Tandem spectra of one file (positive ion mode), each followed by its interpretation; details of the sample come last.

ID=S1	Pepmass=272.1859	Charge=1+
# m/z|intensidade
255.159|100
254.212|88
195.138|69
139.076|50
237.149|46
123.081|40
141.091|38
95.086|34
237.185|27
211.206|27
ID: C14H26NO4+; most likely C14H22O4 as [M+NH4]+. No structure assigned. Confidence 0.91. Elutes at 532 s.
Peaks:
255.159 = C14H23O4+
237.149 = C14H21O3+
195.138 = C12H19O2+
141.091 = C8H13O2+
139.076 = C8H11O2+
95.086 = C7H11+

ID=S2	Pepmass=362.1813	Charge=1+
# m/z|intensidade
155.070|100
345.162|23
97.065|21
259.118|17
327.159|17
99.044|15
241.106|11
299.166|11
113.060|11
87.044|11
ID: C16H28NO8+; most likely C16H24O8 as [M+NH4]+. No structure assigned. Confidence 0.95. Elutes at 489 s.
Chance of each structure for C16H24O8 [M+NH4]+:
CC1CC(=O)OC(C)CC(=O)OC(C)CC(=O)OC(C)CC(=O)O1 0.53
not listed 0.47
Peaks:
259.118 = C12H19O6+
241.106 = C12H17O5+
155.070 = C8H11O3+
113.060 = C6H9O2+
99.044 = C5H7O2+
97.065 = C6H9O+
87.044 = C4H7O2+

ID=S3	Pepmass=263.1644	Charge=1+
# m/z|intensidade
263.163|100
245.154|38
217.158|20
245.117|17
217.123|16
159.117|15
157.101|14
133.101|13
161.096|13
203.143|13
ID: Ion formula C16H23O3+; adduct and structure open. Confidence 1.00. Elutes at 503 s.
Peaks:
263.163 = C16H23O3+ (precursor)
245.154 = C16H21O2+
217.158 = C15H21O+
217.123 = C14H17O2+
203.143 = C14H19O+
161.096 = C11H13O+
159.117 = C12H15+
157.101 = C12H13+
133.101 = C10H13+

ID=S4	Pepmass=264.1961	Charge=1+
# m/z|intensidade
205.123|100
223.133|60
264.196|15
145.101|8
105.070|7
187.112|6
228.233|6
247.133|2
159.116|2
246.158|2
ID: Ion formula C16H26NO2+; adduct and structure open. Confidence 0.96. Elutes at 534 s.
Peaks:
264.196 = C16H26NO2+ (precursor)
205.123 = C13H17O2+
187.112 = C13H15O+
145.101 = C11H13+
105.070 = C8H9+

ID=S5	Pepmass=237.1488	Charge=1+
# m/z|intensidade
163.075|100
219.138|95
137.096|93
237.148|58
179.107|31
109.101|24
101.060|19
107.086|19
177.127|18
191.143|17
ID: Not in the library, but it fragments like 6-Oxocativic acid (CC1=CC(=O)C2C(C)(C)CCCC2(C)C1CCC(C)CC(=O)O) offset by -84.0939 = -C6H12. Formula C14H20O3, [M+H]+. The link is tentative. Elutes at 539 s.
Peaks:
237.148 = C14H21O3+ (precursor)
219.138 = C14H19O2+
191.143 = C13H19O+
179.107 = C11H15O2+
177.127 = C12H17O+
163.075 = C10H11O2+
137.096 = C9H13O+
109.101 = C8H13+
107.086 = C8H11+

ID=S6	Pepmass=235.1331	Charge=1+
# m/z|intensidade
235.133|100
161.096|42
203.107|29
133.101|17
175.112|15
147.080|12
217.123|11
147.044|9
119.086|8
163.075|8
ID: Level 3: related to the [M+H]+ ion of Eremofortin B, CC(C)=C1CC2(C)C(=CC1=O)C1OC1C(O)C2C, with -CH2 (-14.0157 Da). Formula C14H18O3, [M+H]+. Treat the relationship as a lead only. Elutes at 504 s.
Peaks:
235.133 = C14H19O3+ (precursor)
217.123 = C14H17O2+
175.112 = C12H15O+
163.075 = C10H11O2+
161.096 = C11H13O+
147.080 = C10H11O+
133.101 = C10H13+
119.086 = C9H11+

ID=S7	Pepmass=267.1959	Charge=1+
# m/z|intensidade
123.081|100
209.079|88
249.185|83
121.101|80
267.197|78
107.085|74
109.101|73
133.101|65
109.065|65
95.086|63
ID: Ion formula C16H27O3+; adduct and structure open. Confidence 0.97. Elutes at 548 s.
Peaks:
267.197 = C16H27O3+ (precursor)
249.185 = C16H25O2+
133.101 = C10H13+
109.101 = C8H13+
109.065 = C7H9O+
107.085 = C8H11+
95.086 = C7H11+

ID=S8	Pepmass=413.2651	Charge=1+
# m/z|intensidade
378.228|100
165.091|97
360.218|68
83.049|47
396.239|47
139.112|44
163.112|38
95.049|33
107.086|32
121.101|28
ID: Ion formula C21H37N2O6+; adduct and structure open. Confidence 0.97. Elutes at 494 s.
Peaks:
396.239 = C21H34NO6+
378.228 = C21H32NO5+
360.218 = C21H30NO4+
165.091 = C10H13O2+
163.112 = C11H15O+
139.112 = C9H15O+
107.086 = C8H11+
95.049 = C6H7O+
83.049 = C5H7O+

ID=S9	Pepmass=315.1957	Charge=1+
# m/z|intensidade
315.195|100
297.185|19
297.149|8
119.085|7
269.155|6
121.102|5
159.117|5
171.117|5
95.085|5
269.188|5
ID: Ion formula C20H27O3+; adduct and structure open. Confidence 1.00. Elutes at 529 s.
Peaks:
315.195 = C20H27O3+ (precursor)
297.185 = C20H25O2+
171.117 = C13H15+
159.117 = C12H15+
119.085 = C9H11+
95.085 = C7H11+

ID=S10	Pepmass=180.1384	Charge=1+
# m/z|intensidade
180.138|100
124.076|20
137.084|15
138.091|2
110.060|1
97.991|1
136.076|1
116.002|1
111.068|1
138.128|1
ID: Ion formula C11H18NO+; adduct and structure open. Confidence 1.00. Elutes at 521 s.
Peaks:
180.138 = C11H18NO+ (precursor)
138.091 = C8H12NO+
137.084 = C8H11NO+•
136.076 = C8H10NO+
124.076 = C7H10NO+
110.060 = C6H8NO+

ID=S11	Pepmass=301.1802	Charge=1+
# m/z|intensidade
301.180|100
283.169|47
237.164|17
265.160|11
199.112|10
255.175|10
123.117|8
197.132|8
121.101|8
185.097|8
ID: Ion formula C19H25O3+; adduct and structure open. Confidence 1.00. Elutes at 545 s.
Peaks:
301.180 = C19H25O3+ (precursor)
283.169 = C19H23O2+
265.160 = C19H21O+
255.175 = C18H23O+
237.164 = C18H21+
199.112 = C14H15O+
197.132 = C15H17+
185.097 = C13H13O+
123.117 = C9H15+

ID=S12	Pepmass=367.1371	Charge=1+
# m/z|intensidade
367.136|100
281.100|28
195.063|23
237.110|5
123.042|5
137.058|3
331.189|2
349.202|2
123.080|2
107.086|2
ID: Ion formula C16H24NaO8+; adduct and structure open. Confidence 0.98. Elutes at 488 s.
Peaks:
367.136 = C16H24NaO8+ (precursor)
281.100 = C12H18NaO6+
237.110 = C11H18NaO4+
195.063 = C8H12NaO4+
137.058 = C6H10NaO2+
123.042 = C5H8NaO2+
107.086 = C8H11+

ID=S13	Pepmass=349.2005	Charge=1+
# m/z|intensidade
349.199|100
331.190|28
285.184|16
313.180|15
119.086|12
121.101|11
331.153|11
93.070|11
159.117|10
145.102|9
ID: No confident match or formula. Elutes at 501 s.

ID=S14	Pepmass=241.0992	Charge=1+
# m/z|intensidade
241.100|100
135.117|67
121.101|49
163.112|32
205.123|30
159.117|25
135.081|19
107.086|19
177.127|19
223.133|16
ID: Ion formula C13H18ClO2+; adduct and structure open. Confidence 0.99. Elutes at 491 s.
Peaks:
241.100 = C13H18ClO2+ (precursor)
205.123 = C13H17O2+
177.127 = C12H17O+
163.112 = C11H15O+
159.117 = C12H15+
135.117 = C10H15+
135.081 = C9H11O+
107.086 = C8H11+

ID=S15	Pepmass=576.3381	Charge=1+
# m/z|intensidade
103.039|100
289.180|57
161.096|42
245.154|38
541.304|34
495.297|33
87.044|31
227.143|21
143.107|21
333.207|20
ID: C28H50NO11+; most likely C28H46O11 as [M+NH4]+. No structure assigned. Likely class: Benzene and substituted derivatives. Confidence 0.97. Elutes at 505 s.
Peaks:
495.297 = C27H43O8+
289.180 = C18H25O3+
245.154 = C16H21O2+
227.143 = C16H19O+
161.096 = C11H13O+
143.107 = C8H15O2+
103.039 = C4H7O3+
87.044 = C4H7O2+

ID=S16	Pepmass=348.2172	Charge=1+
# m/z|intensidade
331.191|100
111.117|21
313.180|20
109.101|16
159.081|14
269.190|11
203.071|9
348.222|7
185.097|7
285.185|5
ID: C20H30NO4+; most likely C20H26O4 as [M+NH4]+. No structure assigned. Confidence 0.96. Elutes at 539 s.
Peaks:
331.191 = C20H27O4+
313.180 = C20H25O3+
285.185 = C19H25O2+
269.190 = C19H25O+
203.071 = C12H11O3+
185.097 = C13H13O+
159.081 = C11H11O+
111.117 = C8H15+
109.101 = C8H13+

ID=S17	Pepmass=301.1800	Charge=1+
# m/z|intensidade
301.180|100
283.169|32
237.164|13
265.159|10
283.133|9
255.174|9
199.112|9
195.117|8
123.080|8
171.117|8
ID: Ion formula C19H25O3+; adduct and structure open. Confidence 1.00. Elutes at 515 s.
Peaks:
301.180 = C19H25O3+ (precursor)
283.169 = C19H23O2+
265.159 = C19H21O+
255.174 = C18H23O+
237.164 = C18H21+
199.112 = C14H15O+
195.117 = C15H15+
171.117 = C13H15+

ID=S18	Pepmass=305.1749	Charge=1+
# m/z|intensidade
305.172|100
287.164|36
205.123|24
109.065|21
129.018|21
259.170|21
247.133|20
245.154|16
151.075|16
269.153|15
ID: Unknown. Elutes at 514 s.

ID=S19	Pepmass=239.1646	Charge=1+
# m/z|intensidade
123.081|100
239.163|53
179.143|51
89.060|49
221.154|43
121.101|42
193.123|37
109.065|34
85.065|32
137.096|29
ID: C14H23O3+; most likely C14H22O3 as [M+H]+. No structure assigned. Confidence 0.92. Elutes at 546 s.
Peaks:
239.163 = C14H23O3+ (precursor)
221.154 = C14H21O2+
193.123 = C12H17O2+
179.143 = C12H19O+
137.096 = C9H13O+
109.065 = C7H9O+
85.065 = C5H9O+

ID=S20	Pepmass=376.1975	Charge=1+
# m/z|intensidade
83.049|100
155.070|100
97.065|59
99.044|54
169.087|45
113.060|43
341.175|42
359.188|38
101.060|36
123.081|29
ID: C17H30NO8+; most likely C17H26O8 as [M+NH4]+. No structure assigned. Confidence 0.95. Elutes at 545 s.
Chance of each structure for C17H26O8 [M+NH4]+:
CC1CCC(=O)OC(C)CC(=O)OC(C)CC(=O)OC(C)CC(=O)O1 (in silico) 0.13
not listed 0.87
Peaks:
169.087 = C9H13O3+
155.070 = C8H11O3+
113.060 = C6H9O2+
101.060 = C5H9O2+
99.044 = C5H7O2+
97.065 = C6H9O+
83.049 = C5H7O+

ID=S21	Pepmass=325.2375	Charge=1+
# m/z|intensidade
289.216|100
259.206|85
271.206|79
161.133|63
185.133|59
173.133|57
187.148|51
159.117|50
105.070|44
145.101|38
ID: Ion formula C19H33O4+; adduct and structure open. Confidence 0.99. Elutes at 511 s.
Peaks:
289.216 = C19H29O2+
271.206 = C19H27O+
259.206 = C18H27O+
173.133 = C13H17+
161.133 = C12H17+
159.117 = C12H15+
145.101 = C11H13+
105.070 = C8H9+

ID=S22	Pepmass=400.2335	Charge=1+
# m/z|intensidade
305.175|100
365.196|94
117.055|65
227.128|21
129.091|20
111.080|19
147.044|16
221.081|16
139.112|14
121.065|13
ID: C20H34NO7+; most likely C20H30O7 as [M+NH4]+. No structure assigned. Confidence 0.91. Elutes at 531 s.
Peaks:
365.196 = C20H29O6+
305.175 = C18H25O4+
227.128 = C12H19O4+
147.044 = C9H7O2+
139.112 = C9H15O+
129.091 = C7H13O2+
121.065 = C8H9O+
117.055 = C5H9O3+
111.080 = C7H11O+

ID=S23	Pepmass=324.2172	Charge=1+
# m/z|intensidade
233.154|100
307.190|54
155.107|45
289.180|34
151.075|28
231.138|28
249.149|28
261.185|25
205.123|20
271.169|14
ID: C18H30NO4+; most likely C18H26O4 as [M+NH4]+. No structure assigned. Confidence 0.98. Elutes at 542 s.
Peaks:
307.190 = C18H27O4+
289.180 = C18H25O3+
271.169 = C18H23O2+
261.185 = C17H25O2+
249.149 = C15H21O3+
233.154 = C15H21O2+
231.138 = C15H19O2+
205.123 = C13H17O2+
155.107 = C9H15O2+
151.075 = C9H11O2+

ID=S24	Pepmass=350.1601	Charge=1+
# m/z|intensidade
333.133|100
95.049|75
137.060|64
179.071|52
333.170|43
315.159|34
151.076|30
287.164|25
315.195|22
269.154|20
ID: C18H24NO6+; most likely C18H20O6 as [M+NH4]+. No structure assigned. Confidence 0.97. Elutes at 489 s.
Peaks:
333.133 = C18H21O6+
179.071 = C10H11O3+
151.076 = C9H11O2+
137.060 = C8H9O2+
95.049 = C6H7O+

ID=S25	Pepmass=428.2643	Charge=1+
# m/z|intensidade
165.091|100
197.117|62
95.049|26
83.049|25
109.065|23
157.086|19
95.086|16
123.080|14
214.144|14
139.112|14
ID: Ion formula C22H38NO7+; adduct and structure open. Confidence 1.00. Elutes at 510 s.
Peaks:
214.144 = C11H20NO3+
197.117 = C11H17O3+
165.091 = C10H13O2+
157.086 = C8H13O3+
139.112 = C9H15O+
109.065 = C7H9O+
95.086 = C7H11+
95.049 = C6H7O+
83.049 = C5H7O+

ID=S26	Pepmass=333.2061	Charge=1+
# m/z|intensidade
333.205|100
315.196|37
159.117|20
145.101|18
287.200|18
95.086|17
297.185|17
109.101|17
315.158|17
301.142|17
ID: Ion formula C20H29O4+; adduct and structure open. Confidence 1.00. Elutes at 530 s.
Peaks:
333.205 = C20H29O4+ (precursor)
315.196 = C20H27O3+
297.185 = C20H25O2+
287.200 = C19H27O2+
159.117 = C12H15+
145.101 = C11H13+
109.101 = C8H13+
95.086 = C7H11+

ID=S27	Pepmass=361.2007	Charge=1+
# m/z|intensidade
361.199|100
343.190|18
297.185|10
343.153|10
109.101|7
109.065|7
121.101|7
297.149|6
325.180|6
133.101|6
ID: Ion formula C21H29O5+; adduct and structure open. Confidence 1.00. Elutes at 500 s.
Peaks:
361.199 = C21H29O5+ (precursor)
343.190 = C21H27O4+
325.180 = C21H25O3+
297.185 = C20H25O2+
297.149 = C19H21O3+
133.101 = C10H13+
109.101 = C8H13+
109.065 = C7H9O+

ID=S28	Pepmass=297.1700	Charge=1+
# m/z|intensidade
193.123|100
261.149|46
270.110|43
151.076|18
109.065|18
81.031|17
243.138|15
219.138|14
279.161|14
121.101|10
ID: Ion formula C16H25O5+; adduct and structure open. Confidence 1.00. Elutes at 493 s.
Peaks:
261.149 = C16H21O3+
243.138 = C16H19O2+
219.138 = C14H19O2+
193.123 = C12H17O2+
151.076 = C9H11O2+
109.065 = C7H9O+

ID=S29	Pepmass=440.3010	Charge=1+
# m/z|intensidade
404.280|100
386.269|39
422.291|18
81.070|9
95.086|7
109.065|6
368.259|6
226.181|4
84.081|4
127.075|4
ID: Ion formula C24H42NO6+; adduct and structure open. Confidence 1.00. Elutes at 507 s.
Peaks:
422.291 = C24H40NO5+
404.280 = C24H38NO4+
386.269 = C24H36NO3+
368.259 = C24H34NO2+
226.181 = C13H24NO2+
109.065 = C7H9O+
95.086 = C7H11+
81.070 = C6H9+

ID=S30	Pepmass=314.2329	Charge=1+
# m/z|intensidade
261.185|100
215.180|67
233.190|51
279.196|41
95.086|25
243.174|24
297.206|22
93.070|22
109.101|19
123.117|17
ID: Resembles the [M+NH4]+ spectrum of Isolactarorufin (CC1(C)CC2C(C1)C(C)(O)C13CC1(COC3=O)C2O, m/z 284.1856); the precursor differs by +C2H6. Ion C17H32NO4+, neutral C17H28O4. Treat the relationship as a lead only. Elutes at 526 s.
Peaks:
297.206 = C17H29O4+
279.196 = C17H27O3+
261.185 = C17H25O2+
243.174 = C17H23O+
233.190 = C16H25O+
215.180 = C16H23+
123.117 = C9H15+
109.101 = C8H13+
95.086 = C7H11+
93.070 = C7H9+

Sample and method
Source given for the study: environmental samples
Instrument: Q Exactive
Extract: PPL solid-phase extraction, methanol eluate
Setting: dark incubation experiment
Material: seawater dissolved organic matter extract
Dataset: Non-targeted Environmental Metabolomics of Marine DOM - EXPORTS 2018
Tags: Metabolomics, DOM, Marine DOM, Phytoplankton
